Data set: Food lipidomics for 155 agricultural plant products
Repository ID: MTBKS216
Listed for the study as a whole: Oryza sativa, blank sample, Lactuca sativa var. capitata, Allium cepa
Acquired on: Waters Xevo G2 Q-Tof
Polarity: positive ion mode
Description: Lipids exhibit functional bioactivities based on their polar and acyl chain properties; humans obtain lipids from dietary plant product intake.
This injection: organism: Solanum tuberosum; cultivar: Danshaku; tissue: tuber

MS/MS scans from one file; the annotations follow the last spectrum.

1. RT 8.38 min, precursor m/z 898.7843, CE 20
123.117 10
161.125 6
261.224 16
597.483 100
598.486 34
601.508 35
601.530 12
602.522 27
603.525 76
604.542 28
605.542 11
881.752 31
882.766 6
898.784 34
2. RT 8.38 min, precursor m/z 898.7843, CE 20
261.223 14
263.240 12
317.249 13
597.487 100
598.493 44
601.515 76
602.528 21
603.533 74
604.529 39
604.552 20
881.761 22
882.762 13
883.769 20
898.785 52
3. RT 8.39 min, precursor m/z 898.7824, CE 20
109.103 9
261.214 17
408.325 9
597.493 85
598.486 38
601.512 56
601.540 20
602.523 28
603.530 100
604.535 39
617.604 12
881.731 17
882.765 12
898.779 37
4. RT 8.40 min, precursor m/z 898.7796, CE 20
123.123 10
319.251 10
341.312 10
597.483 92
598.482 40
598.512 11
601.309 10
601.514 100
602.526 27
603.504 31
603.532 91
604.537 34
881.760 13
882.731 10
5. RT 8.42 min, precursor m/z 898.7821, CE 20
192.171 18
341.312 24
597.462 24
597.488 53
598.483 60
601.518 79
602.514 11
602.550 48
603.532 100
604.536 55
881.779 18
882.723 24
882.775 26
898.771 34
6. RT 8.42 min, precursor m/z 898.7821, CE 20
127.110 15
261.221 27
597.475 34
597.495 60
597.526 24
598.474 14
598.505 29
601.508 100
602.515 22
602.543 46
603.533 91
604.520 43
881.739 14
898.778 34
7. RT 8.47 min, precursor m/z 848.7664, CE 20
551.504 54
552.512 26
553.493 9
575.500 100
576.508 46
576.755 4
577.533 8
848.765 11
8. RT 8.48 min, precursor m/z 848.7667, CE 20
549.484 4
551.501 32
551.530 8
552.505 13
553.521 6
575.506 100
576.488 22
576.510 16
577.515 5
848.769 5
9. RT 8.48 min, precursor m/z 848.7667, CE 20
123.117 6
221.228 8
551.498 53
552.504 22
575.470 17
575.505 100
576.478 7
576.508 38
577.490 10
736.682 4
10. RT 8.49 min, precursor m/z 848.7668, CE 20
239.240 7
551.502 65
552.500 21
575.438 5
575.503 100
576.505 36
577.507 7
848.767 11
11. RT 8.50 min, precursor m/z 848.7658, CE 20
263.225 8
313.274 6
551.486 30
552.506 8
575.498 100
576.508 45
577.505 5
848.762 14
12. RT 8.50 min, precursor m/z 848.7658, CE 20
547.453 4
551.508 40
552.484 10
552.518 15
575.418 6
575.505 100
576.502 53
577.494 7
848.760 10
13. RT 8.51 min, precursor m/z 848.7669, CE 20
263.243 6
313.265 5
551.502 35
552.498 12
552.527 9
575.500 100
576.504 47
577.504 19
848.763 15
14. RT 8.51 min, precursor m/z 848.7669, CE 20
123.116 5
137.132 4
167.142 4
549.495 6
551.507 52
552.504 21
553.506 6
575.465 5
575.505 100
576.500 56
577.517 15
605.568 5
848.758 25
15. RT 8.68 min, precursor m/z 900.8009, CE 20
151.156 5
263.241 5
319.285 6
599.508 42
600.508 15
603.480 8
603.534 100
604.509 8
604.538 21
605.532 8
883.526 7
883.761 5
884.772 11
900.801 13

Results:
1 (898.7843): The ion is C57H104NO6+. Class: Glycerolipids.
Peak formulas, by exact mass: 123.117 = C9H15+ | 261.224 = C18H29O+ | 597.483 = C39H65O4+ | 881.752 = C57H101O6+ | 898.784 = C57H104NO6+ (precursor)
2 (898.7843): The ion is C57H104NO6+. Class: Glycerolipids.
Peak formulas, by exact mass: 261.223 = C18H29O+ | 317.249 = C21H33O2+ | 597.487 = C39H65O4+ | 601.515 = C39H69O4+ | 603.533 = C39H71O4+ | 604.529 = C38H70NO4+ | 604.552 = C35H74NO6+ | 881.761 = C57H101O6+ | 882.762 = C56H100NO6+ | 898.785 = C57H104NO6+ (precursor)
3 (898.7824): The ion is C57H104NO6+.
Peak formulas, by exact mass: 109.103 = C8H13+ | 408.325 = C28H42NO+ | 597.493 = C39H65O4+ | 598.486 = C38H64NO4+ | 601.540 = C36H73O6+ | 603.530 = C39H71O4+ | 617.604 = C45H77+ | 898.779 = C57H104NO6+ (precursor)
4 (898.7796): The ion is C57H104NO6+. Class: Glycerolipids.
Peak formulas, by exact mass: 597.483 = C39H65O4+ | 598.482 = C38H64NO4+ | 601.514 = C39H69O4+ | 603.504 = C38H67O5+ | 603.532 = C39H71O4+ | 881.760 = C57H101O6+
5 (898.7821): The ion is C57H104NO6+.
Peak formulas, by exact mass: 597.488 = C39H65O4+ | 598.483 = C38H64NO4+ | 601.518 = C39H69O4+ | 602.514 = C38H68NO4+ | 602.550 = C39H72NO3+ | 603.532 = C39H71O4+ | 604.536 = C38H70NO4+
6 (898.7821): The ion is C57H104NO6+.
Peak formulas, by exact mass: 261.221 = C18H29O+ | 597.526 = C40H69O3+ | 598.505 = C35H68NO6+ | 602.515 = C38H68NO4+ | 603.533 = C39H71O4+ | 898.778 = C57H104NO6+ (precursor)
7 (848.7664): Lipid: TG 50:2 (C53H98O6, [M+NH4]+). Sum composition; the individual chains are not resolved.
Peak formulas, by exact mass: 551.504 = C35H67O4+ | 575.500 = C37H67O4+ | 848.765 = C53H102NO6+ (precursor)
8 (848.7667): Level 3: TG 50:2 | C53H98O6 | [M+NH4]+.
Peak formulas, by exact mass: 549.484 = C35H65O4+ | 551.501 = C35H67O4+ | 553.521 = C35H69O4+ | 575.506 = C37H67O4+ | 848.769 = C53H102NO6+ (precursor)
9 (848.7667): The ion is C53H102NO6+. Class: Glycerolipids.
Peak formulas, by exact mass: 123.117 = C9H15+ | 221.228 = C16H29+ | 551.498 = C35H67O4+ | 575.505 = C37H67O4+ | 736.682 = C46H90NO5+
10 (848.7668): The ion is C53H102NO6+. Class: Glycerolipids.
Peak formulas, by exact mass: 551.502 = C35H67O4+ | 552.500 = C34H66NO4+ | 575.503 = C37H67O4+ | 848.767 = C53H102NO6+ (precursor)
11 (848.7658): The ion is C53H102NO6+. Class: Glycerolipids.
Peak formulas, by exact mass: 313.274 = C19H37O3+ | 575.498 = C37H67O4+ | 848.762 = C53H102NO6+ (precursor)
12 (848.7658): The ion is C53H102NO6+.
Peak formulas, by exact mass: 551.508 = C35H67O4+ | 575.505 = C37H67O4+ | 576.502 = C36H66NO4+
13 (848.7669): The ion is C53H102NO6+.
Peak formulas, by exact mass: 551.502 = C35H67O4+ | 552.498 = C34H66NO4+ | 575.500 = C37H67O4+ | 848.763 = C53H102NO6+ (precursor)
14 (848.7669): The ion is C53H102NO6+. Class: Glycerolipids.
Peak formulas, by exact mass: 123.116 = C9H15+ | 137.132 = C10H17+ | 167.142 = C11H19O+ | 551.507 = C35H67O4+ | 552.504 = C34H66NO4+ | 575.505 = C37H67O4+ | 576.500 = C36H66NO4+ | 577.517 = C37H69O4+
15 (900.8009): Lipid: TG 54:4 (C57H102O6, [M+NH4]+).
Peak formulas, by exact mass: 319.285 = C18H39O4+ | 599.508 = C39H67O4+ | 603.534 = C39H71O4+ | 884.772 = C56H102NO6+ | 900.801 = C57H106NO6+ (precursor)
